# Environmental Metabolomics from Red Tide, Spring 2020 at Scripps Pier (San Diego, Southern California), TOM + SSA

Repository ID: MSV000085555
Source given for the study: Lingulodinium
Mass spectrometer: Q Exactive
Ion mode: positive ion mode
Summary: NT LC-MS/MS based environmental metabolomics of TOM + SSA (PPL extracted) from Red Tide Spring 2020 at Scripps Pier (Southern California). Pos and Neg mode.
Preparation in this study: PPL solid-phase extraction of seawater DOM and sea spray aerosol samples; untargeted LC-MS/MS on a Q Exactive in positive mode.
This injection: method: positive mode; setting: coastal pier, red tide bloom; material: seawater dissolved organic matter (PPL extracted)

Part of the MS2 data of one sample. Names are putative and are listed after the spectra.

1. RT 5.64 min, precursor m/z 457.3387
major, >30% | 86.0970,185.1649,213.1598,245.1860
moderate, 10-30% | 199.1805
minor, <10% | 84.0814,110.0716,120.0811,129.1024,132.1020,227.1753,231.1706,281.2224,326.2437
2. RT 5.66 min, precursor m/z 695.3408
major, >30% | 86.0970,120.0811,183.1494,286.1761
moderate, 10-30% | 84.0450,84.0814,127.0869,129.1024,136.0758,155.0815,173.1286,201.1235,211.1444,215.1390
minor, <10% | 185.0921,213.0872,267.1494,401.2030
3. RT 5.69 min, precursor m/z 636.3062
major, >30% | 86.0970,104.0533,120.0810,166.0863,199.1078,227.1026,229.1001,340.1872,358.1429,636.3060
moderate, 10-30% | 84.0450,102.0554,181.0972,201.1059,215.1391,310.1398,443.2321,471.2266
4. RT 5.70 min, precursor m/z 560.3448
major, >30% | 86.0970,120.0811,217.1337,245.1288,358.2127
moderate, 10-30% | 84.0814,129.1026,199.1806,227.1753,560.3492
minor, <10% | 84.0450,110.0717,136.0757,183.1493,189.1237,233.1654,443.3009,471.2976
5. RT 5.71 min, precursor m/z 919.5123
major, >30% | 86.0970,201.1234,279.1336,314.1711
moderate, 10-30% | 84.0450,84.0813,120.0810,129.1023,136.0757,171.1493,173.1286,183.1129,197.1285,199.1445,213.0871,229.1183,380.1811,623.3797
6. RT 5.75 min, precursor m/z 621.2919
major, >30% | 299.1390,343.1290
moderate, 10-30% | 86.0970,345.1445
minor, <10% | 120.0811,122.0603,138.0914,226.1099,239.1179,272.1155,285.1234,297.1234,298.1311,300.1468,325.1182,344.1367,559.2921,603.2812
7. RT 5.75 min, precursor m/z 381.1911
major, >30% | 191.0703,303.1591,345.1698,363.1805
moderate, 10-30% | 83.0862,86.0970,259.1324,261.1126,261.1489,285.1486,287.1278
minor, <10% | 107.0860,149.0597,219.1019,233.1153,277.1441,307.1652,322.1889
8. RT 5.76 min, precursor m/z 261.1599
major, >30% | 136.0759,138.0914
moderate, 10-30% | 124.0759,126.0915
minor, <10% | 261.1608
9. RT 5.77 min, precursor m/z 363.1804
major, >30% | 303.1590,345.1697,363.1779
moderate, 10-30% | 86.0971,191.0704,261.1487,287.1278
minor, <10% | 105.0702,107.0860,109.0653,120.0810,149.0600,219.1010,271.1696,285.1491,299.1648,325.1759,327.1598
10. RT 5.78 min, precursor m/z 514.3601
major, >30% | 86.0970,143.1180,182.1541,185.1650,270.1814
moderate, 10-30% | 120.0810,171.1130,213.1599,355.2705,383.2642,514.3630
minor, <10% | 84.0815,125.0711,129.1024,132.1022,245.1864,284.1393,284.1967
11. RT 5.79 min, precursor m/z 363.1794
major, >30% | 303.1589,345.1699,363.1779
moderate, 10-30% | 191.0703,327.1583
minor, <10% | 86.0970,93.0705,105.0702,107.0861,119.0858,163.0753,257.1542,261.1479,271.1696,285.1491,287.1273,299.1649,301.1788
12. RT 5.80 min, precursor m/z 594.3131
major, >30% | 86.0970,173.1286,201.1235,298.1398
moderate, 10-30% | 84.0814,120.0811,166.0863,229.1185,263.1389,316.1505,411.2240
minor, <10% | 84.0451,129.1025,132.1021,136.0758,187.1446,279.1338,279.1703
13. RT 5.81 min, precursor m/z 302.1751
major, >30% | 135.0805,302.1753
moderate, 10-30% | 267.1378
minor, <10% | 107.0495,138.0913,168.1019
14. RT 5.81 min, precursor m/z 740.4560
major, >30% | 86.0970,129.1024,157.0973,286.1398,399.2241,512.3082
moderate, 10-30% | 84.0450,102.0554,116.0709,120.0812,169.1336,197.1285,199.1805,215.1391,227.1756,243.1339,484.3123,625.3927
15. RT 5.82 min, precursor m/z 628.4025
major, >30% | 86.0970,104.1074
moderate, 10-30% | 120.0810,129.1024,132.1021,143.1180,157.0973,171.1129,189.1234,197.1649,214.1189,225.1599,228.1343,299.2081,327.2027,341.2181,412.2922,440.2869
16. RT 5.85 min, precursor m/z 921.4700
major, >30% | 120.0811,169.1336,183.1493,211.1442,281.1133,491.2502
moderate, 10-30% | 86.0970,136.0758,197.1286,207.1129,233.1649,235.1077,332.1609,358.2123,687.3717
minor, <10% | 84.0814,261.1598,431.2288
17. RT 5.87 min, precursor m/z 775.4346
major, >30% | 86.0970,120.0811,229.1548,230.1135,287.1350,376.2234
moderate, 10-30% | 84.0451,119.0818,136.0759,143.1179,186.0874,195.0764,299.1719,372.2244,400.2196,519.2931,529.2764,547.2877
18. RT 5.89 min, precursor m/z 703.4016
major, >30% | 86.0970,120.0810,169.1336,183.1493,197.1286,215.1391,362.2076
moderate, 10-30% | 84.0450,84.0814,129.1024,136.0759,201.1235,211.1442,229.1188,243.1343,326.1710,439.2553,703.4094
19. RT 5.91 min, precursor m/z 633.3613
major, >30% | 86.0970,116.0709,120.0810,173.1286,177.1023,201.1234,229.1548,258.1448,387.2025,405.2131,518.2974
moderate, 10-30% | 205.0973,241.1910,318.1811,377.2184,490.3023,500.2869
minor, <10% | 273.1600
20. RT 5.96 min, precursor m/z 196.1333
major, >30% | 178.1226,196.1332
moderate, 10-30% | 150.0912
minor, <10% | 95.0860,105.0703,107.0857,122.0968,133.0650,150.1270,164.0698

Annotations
1 (457.3387): C23H45N4O5+; most likely C23H44N4O5 as [M+H]+. No structure assigned.
2 (695.3408): C35H47N6O9+; most likely C35H46N6O9 as [M+H]+. No structure assigned. Class: Polypeptides. Confidence 0.98.
Chance of each structure for C35H46N6O9 [M+H]+: CC(C)CC(NC(=O)C1CCCN1C(=O)C(CC(=O)O)NC(=O)C(Cc1ccccc1)NC(=O)C(N)Cc1ccccc1)C(=O)NCC(=O)O (in silico), p=9% | CCC(C)C(NC(=O)C1CCCN1C(=O)C(CC(=O)O)NC(=O)C(Cc1ccccc1)NC(=O)C(N)Cc1ccccc1)C(=O)NCC(=O)O (in silico), p=3% | other, p=88%
3 (636.3062): C30H46N5O8S+; most likely C30H45N5O8S as [M+H]+. No structure assigned. Class: Polypeptides.
Chance of each structure for C30H45N5O8S [M+H]+: CCC(C)C(NC(=O)C(CCC(=O)O)NC(=O)C1CCCN1C(=O)C(N)CCSC)C(=O)NC(Cc1ccccc1)C(=O)O (in silico), p=10% | other, p=90%
4 (560.3448): C29H46N5O6+; most likely C29H45N5O6 as [M+H]+. No structure assigned. Class: Polypeptides. Confidence 0.95.
5 (919.5123): C44H71N8O13+; most likely C44H70N8O13 as [M+H]+. No structure assigned. Confidence 0.93.
6 (621.2919): C33H41N4O8+; most likely C33H40N4O8 as [M+H]+. No structure assigned. Class: Tetrapyrroles and derivatives.
Chance of each structure for C33H40N4O8 [M+H]+: C=CC1=C(C)C(=O)NC1(O)Cc1[nH]c(Cc2[nH]c3c(c2C)C(=O)CC3=C2NC(C(=O)O)C(C)C2CCC(=O)O)c(CC)c1CO, p=16% | C=CC1=C(C)C(=O)NC1(O)Cc1[nH]c(Cc2[nH]c3c(c2C)C(=O)CC3=C2NC(CC(=O)O)C(C)C2CC(=O)O)c(CC)c1CO, p=4% | other, p=80%
7 (381.1911): No annotation.
8 (261.1599): Composition C15H21N2O2+; not identified further.
9 (363.1804): No confident match or formula.
10 (514.3601): Fragment formulas: 270.1814 C13H24N3O3+, 182.1541 C11H20NO+, 86.0970 C5H12N+. C25H48N5O6+; most likely C25H47N5O6 as [M+H]+. No structure assigned. Confidence 0.91.
11 (363.1794): No confident match or formula.
12 (594.3131): Assigned ions: 298.1398 C13H20N3O5+, 201.1235 C9H17N2O3+, 173.1286 C8H17N2O2+, 86.0970 C5H12N+. C28H44N5O9+; most likely C28H43N5O9 as [M+H]+. No structure assigned. Confidence 0.98.
13 (302.1751): Composition C18H24NO3+; not identified further. Class: Benzene and substituted derivatives. Confidence 1.00.
14 (740.4560): C35H62N7O10+; most likely C35H61N7O10 as [M+H]+. No structure assigned. Class: Carboxylic acids and derivatives.
15 (628.4025): C29H54N7O8+; most likely C29H53N7O8 as [M+H]+. No structure assigned.
16 (921.4700): C46H65N8O12+; most likely C46H64N8O12 as [M+H]+. No structure assigned.
17 (775.4346): C37H59N8O10+; most likely C37H58N8O10 as [M+H]+. No structure assigned. Class: Polypeptides. Confidence 0.95.
18 (703.4016): Fragment formulas: 197.1286 C10H17N2O2+, 169.1336 C9H17N2O+, 86.0970 C5H12N+. C35H55N6O9+; most likely C35H54N6O9 as [M+H]+. No structure assigned. Confidence 0.99.
19 (633.3613): C31H49N6O8+; most likely C31H48N6O8 as [M+H]+. No structure assigned. Class: Polypeptides.
20 (196.1333): Composition C11H18NO2+; not identified further.
